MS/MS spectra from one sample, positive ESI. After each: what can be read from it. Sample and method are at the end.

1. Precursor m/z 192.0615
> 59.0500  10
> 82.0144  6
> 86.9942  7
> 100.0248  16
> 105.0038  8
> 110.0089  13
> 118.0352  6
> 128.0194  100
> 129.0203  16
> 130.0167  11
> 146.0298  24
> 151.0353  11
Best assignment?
Not annotated. Elutes at 646 s.

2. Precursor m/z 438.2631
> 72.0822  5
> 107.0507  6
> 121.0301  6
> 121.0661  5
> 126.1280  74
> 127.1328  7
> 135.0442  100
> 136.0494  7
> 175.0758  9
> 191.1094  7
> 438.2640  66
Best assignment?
No annotation. Elutes at 649 s.

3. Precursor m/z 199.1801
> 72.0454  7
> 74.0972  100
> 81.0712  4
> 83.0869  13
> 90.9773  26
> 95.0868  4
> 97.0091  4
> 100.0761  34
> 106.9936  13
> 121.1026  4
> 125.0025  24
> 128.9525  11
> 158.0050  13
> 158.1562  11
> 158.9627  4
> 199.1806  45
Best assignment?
Likely formula C11H22N2O ([M+H]+, ion C11H23N2O+). Elutes at 649 s.
Structure candidates for C11H22N2O [M+H]+, most likely first: 3-cyclohexyl-1,1-diethylurea, CCN(CC)C(=O)NC1CCCCC1 0.36 | none of these 0.64
Fragment ions: m/z 72.0454 C3H6NO+ | m/z 74.0972 C4H12N+ | m/z 81.0712 C6H9+ | m/z 83.0869 C6H11+ | m/z 95.0868 C7H11+ | m/z 100.0761 C5H10NO+ (C6H13N lost) | m/z 121.1026 C9H13+ (C2H10N2O lost) | m/z 199.1806 precursor

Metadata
Source given for the study: Law enforcement seizures, Powder
Sample: extract: methanol; material: seized new psychoactive substance powder dissolved in methanol
Project: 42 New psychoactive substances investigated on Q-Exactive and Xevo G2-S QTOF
